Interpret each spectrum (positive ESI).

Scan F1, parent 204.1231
141.0911 100 C8H13O2+ loss of CH5NO2
169.0861 82 C9H13O3+ loss of H2O + NH3
109.0649 48 C7H9O+ loss of C2H9NO3
187.0967 39 C9H15O4+ loss of NH3
81.0701 39 C6H9+
127.0754 34 C7H11O2+ loss of C2H7NO2
123.0805 20
99.0805 18 C6H11O+
151.0755 16 C9H11O2+ loss of 2 H2O + NH3
95.0856 10 C7H11+
97.0649 8 C6H9O+
132.1019 7
113.0963 5 C7H13O+ loss of C2H5NO3
86.0966 5
155.1069 4
125.0598 4 C7H9O2+ loss of C2H9NO2
111.0441 4 C6H7O2+ loss of C3H11NO2
125.0965 4
84.9599 4
139.0754 4 C8H11O2+ loss of CH7NO2
142.0949 3
107.0857 3
163.9404 3
105.0699 3
99.0440 3
71.0495 3
111.0806 3
79.0544 3
56.9653 3
139.9824 2
121.0650 2
149.0598 2
55.0185 2
93.0699 2
167.1071 2
110.0684 2
Assignment: Ion formula C9H18NO4+; adduct and structure open. tR 39 s.

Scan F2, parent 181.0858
135.0804 100 C9H11O+ loss of CH2O2
163.0752 73 C10H11O2+ loss of H2O
181.0860 65 precursor
121.0649 58 C8H9O+ loss of C2H4O2
99.0441 57 C5H7O2+ loss of C5H6O
95.0492 42 C6H7O+ loss of C4H6O2
139.0755 42 C8H11O2+ loss of C2H2O
111.9684 41
93.0699 38 C7H9+ loss of C3H4O3
107.0855 33 C8H11+ loss of C2H2O3
123.0442 33 C7H7O2+ loss of C3H6O
137.0598 26 C8H9O2+ loss of C2H4O
137.0822 26
56.9653 25
138.0662 23
129.9790 21
109.0648 17 C7H9O+ loss of C3H4O2
71.0495 17 C4H7O+
121.1013 15
117.0699 15 C9H9+ loss of CH2O2 + H2O
111.0806 15 C7H11O+ loss of C3H2O2
97.0646 14 C6H9O+ loss of C4H4O2
79.0544 13 C6H7+
164.1066 13
81.0700 12 C6H9+
91.0542 12 C7H7+ loss of C3H6O3
111.0443 11 C6H7O2+ loss of C4H6O
163.0611 11
107.0494 11 C7H7O+ loss of C3H6O2
139.9814 10
123.0808 10
95.0855 10 C7H11+ loss of C3H2O3
83.0492 10 C5H7O+ loss of C5H6O2
139.9632 9
157.9742 9
163.1119 9
Assignment: Ion formula C10H13O3+; adduct and structure open. tR 39 s.

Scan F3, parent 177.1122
97.0649 100 C6H9O+ loss of C2H8O3
141.0911 67 C8H13O2+ loss of 2 H2O
123.0805 9
119.0493 7
128.9508 7
95.0856 7 C7H11+ loss of CH6O4
81.0701 6 C6H9+ loss of C2H8O4
146.9614 5
141.0550 4
113.0597 3
135.9455 3
149.0234 3
159.0655 3
58.0657 3
98.0682 3
153.9561 2
142.0946 2
55.9349 2
Assignment: C8H17O4+; most likely C8H16O4 as [M+H]+. No structure assigned. tR 42 s.
Structure candidates for C8H16O4 [M+H]+, most likely first: CC(O)C1(O)CCC(O)OC1C (in silico), p=0.18; 2,3-Dihydropyrenophorolic acid, CC(O)CCC(O)CCC(=O)O, p=0.04; other, p=0.78

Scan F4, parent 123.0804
79.0181 100 C5H3O+ loss of C3H8
88.0233 63
56.9653 32
123.0805 18
70.0129 12
95.0856 12 C7H11+ loss of CO
95.0492 10 C6H7O+ loss of C2H4
67.0546 9 C5H7+ loss of C3H4O
81.0701 6 C6H9+ loss of C2H2O
79.0545 4 C6H7+ loss of C2H4O
105.0700 3
97.0285 3
96.0445 2
112.0394 2
Assignment: C8H11O+; most likely C8H10O as [M+H]+. No structure assigned. tR 45 s.

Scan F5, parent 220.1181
185.0810 100 C9H13O4+ loss of H2O + NH3
167.0705 36 C9H11O3+ loss of 2 H2O + NH3
143.0704 28 C7H11O3+ loss of C2H7NO2
125.0598 25 C7H9O2+ loss of C2H9NO3
139.0755 23 C8H11O2+ loss of CH7NO3
149.0599 21 C9H9O2+ loss of H9NO3
203.0914 21 C9H15O5+ loss of NH3
121.0650 18 C8H9O+ loss of CH9NO4
87.0442 9 C4H7O2+
141.0546 8 C7H9O3+ loss of C2H9NO2
109.0647 7 C7H9O+
85.0286 7 C4H5O2+
123.0804 6
90.9768 6
97.0648 6 C6H9O+
155.1070 6
107.0493 5 C7H7O+
101.0235 5 C4H5O3+
95.0856 5 C7H11+
141.0910 5 C8H13O2+ loss of CH5NO3
111.0806 5 C7H11O+
127.0754 5 C7H11O2+ loss of C2H7NO3
84.9598 5
157.0862 5 C8H13O3+ loss of CH5NO2
93.0699 4 C7H9+
167.1073 4
55.0184 4 C3H3O+
186.0846 4
79.0545 4
67.0547 4
56.9654 4
95.0490 3
97.0284 3
203.0230 3
83.0493 3
175.0275 3
Assignment: Ion formula C9H18NO5+; adduct and structure open. tR 48 s.

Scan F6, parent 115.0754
69.0703 100 C5H9+ loss of CH2O2
56.9653 21
73.0651 15 C4H9O+ loss of C2H2O
97.0649 8 C6H9O+ loss of H2O
115.0755 6 precursor
55.0548 4
72.9375 3
91.0575 3
71.0295 3
70.0736 3
55.9350 2
Assignment: C6H11O2+; most likely C6H10O2 as [M+H]+. No structure assigned. tR 48 s.
Structure candidates for C6H10O2 [M+H]+, most likely first: Caprolactone, O=C1CCCCCO1, p=0.26; 5-Hexanolide, CC1CCCC(=O)O1, p=0.05; Gamma-Caprolactone, CCC1CCC(=O)O1, p=0.04; other, p=0.65

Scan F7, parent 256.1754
89.0598 100 C4H9O2+ (piece *CCOCCO)
239.1491 63 C10H23O6+ loss of NH3
133.0860 60 C6H13O3+ (piece *CCOCCOCCO)
177.1123 9 C8H17O4+ (piece *CCOCCOCCOCCO)
151.0966 6 C6H15O4+ (piece *OCCOCCOCCO)
195.1227 4
240.1525 3
107.0703 3
Assignment: C10H22O6, seen as [M+NH4]+; assigned to pentaethylene glycol, OCCOCCOCCOCCOCCO. Class: Organooxygen compounds. tR 49 s.
Structure candidates for C10H22O6 [M+NH4]+, most likely first: pentaethylene glycol, OCCOCCOCCOCCOCCO, p=0.91; other, p=0.09

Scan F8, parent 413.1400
413.1410 100 precursor
251.0895 15 C11H16NaO5+
250.0809 6 C11H15NaO5+•
140.0689 5
185.0427 5 C6H10NaO5+
225.1109 4 C10H18NaO4+
136.1645 2
94.9352 2
Assignment: C17H26NaO10+; most likely C17H26O10 as [M+Na]+. No structure assigned. tR 51 s.
Structure candidates for C17H26O10 [M+Na]+, most likely first: COc1cc(CC(O)CO)cc(OC)c1OC1OC(CO)C(O)C(O)C1O, p=0.48; other, p=0.52

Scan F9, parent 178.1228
178.1228 100 precursor
119.0493 47 C8H7O+ loss of C3H9N
58.0657 20 C3H8N+
91.0544 12 C7H7+ loss of C4H9NO
97.0650 4 C6H9O+ loss of C5H7N
141.0911 3
118.0464 3
136.0759 3 C8H10NO+ loss of C3H6
147.0442 3
160.0759 2
149.0235 2
56.9654 2
131.9746 2
59.0735 2
120.0528 2
128.9508 2
161.0603 1
55.0185 1
81.0701 1
123.0806 1
105.0700 1
113.9638 1
95.0856 1
172.9526 1
155.9753 1
109.0649 1
Assignment: Ion formula C11H16NO+; adduct and structure open. tR 53 s.
Structure candidates for C11H16NO [M]+, most likely first: (3-formylphenyl)methyl-trimethylazanium, C[N+](C)(C)Cc1cccc(C=O)c1, p=0.29; (2-formylphenyl)methyl-trimethylazanium, C[N+](C)(C)Cc1ccccc1C=O, p=0.27; trimethyl(phenacyl)azanium, C[N+](C)(C)CC(=O)c1ccccc1, p=0.16; (4-formylphenyl)methyl-trimethylazanium, C[N+](C)(C)Cc1ccc(C=O)cc1, p=0.04; other, p=0.24

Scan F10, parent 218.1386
183.1017 100 C10H15O3+ loss of H2O + NH3
111.0807 73 C7H11O+
87.0442 53 C4H7O2+
194.9438 51
95.0493 43 C6H7O+
172.9528 40
123.0806 36
97.0650 36 C6H9O+
165.0920 36 C10H13O2+ loss of 2 H2O + NH3
95.0855 35 C7H11+
99.0442 35 C5H7O2+
139.0516 27
172.1333 26 C9H18NO2+ loss of CH2O2
69.0703 26 C5H9+
93.0700 24 C7H9+
155.0703 21 C8H11O3+ loss of C2H9NO
119.0855 20 C9H11+ loss of CH9NO4
85.0287 20 C4H5O2+
56.9653 19
125.0962 19
107.0856 19 C8H11+
71.0492 18 C4H7O+
190.9623 18
155.1073 18 C9H15O2+ loss of CH5NO2
163.0755 11
195.0613 11
101.0598 11 C5H9O2+
81.0702 10 C6H9+
113.0598 10 C6H9O2+
137.0961 10 C9H13O+ loss of CH7NO3
139.0757 10 C8H11O2+ loss of C2H9NO2
141.0910 10 C8H13O2+ loss of C2H7NO2
112.0837 10
109.1012 10 C8H13+
189.0435 9
141.0548 9 C7H9O3+ loss of C3H11NO
Assignment: Ion formula C10H20NO4+; adduct and structure open. tR 56 s.

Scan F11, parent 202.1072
125.0598 100 C7H9O2+ loss of C2H7NO2
185.0811 81 C9H13O4+ loss of NH3
167.0704 56 C9H11O3+ loss of H2O + NH3
139.0754 25 C8H11O2+ loss of CH5NO2
149.0599 19 C9H9O2+ loss of 2 H2O + NH3
121.0648 18 C8H9O+ loss of CH7NO3
202.1067 9 precursor
95.0856 8 C7H11+
111.0805 8 C7H11O+ loss of C2H5NO3
97.0649 7 C6H9O+
95.0492 7 C6H7O+
99.0442 7 C5H7O2+
123.0804 6
109.0649 6 C7H9O+ loss of C2H7NO3
118.0463 6
183.1016 6
111.0442 6 C6H7O2+ loss of C3H9NO2
101.0598 5 C5H9O2+
155.0706 5 C8H11O3+ loss of CH5NO
83.0494 5 C5H7O+
71.0494 5 C4H7O+
81.0700 5 C6H9+
93.0701 5 C7H9+
56.9654 4
85.0286 4 C4H5O2+
165.0911 4
55.0184 4 C3H3O+
67.0547 4
107.0492 4
137.0964 4
125.0962 3
79.0546 3
155.1070 3
141.0551 3
57.0340 3
84.9598 3
Assignment: Ion formula C9H16NO4+; adduct and structure open. tR 57 s.

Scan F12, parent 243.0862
155.0704 100 C8H11O3+ loss of C3H4O3
181.0497 62 C9H9O4+ loss of C2H6O2
140.0469 62 C7H8O3+•
215.0593 36
207.0656 29 C11H11O4+ loss of 2 H2O
193.0498 25 C10H9O4+ loss of CH6O2
165.0547 21 C9H9O3+ loss of C2H6O3
137.0599 20 C8H9O2+
225.0765 17 C11H13O5+ loss of H2O
243.0857 15 precursor
95.0491 14 C6H7O+
195.0652 14 C10H11O4+ loss of CH4O2
123.0442 14 C7H7O2+
233.0698 13
179.0709 11 C10H11O3+ loss of CH2O2 + H2O
203.0589 10
197.0810 10 C10H13O4+ loss of CH2O2
109.0649 10 C7H9O+
185.0484 9
61.0289 9 C2H5O2+
133.0283 8 C8H5O2+
193.1388 8
180.0422 7
99.0442 7 C5H7O2+
102.0916 7
197.0489 7
91.0545 7 C7H7+
81.0702 6 C6H9+
183.0652 6 C9H11O4+ loss of C2H4O2
95.0856 6 C7H11+
207.1015 5
123.0806 5
225.1124 5
179.1066 5
165.0912 5 C10H13O2+ loss of CH2O4
173.0808 4 C8H13O4+ loss of C3H2O2
Assignment: C11H15O6+; most likely C11H14O6 as [M+H]+. No structure assigned. tR 63 s.
Structure candidates for C11H14O6 [M+H]+, most likely first: 2,3-dihydroxy-1-(4-hydroxy-3,5-dimethoxyphenyl)propan-1-one, COc1cc(C(=O)C(O)CO)cc(OC)c1O, p=0.48; methyl 2-hydroxy-2-(4-hydroxy-3,5-dimethoxyphenyl)acetate, COC(=O)C(O)c1cc(OC)c(O)c(OC)c1, p=0.04; other, p=0.48

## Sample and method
Organism: Homo sapiens
Instrument: Q Exactive
Study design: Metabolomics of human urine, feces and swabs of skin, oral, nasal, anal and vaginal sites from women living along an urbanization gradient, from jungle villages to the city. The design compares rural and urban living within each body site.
Sample metadata: clinical group: healthy; method: C18 positive ESI, Q Exactive; extract: ethanol-water (9:1); material: vagina
Data set: Amerindians UrbanizationGradient
Keywords: feces, urine, skin, urban
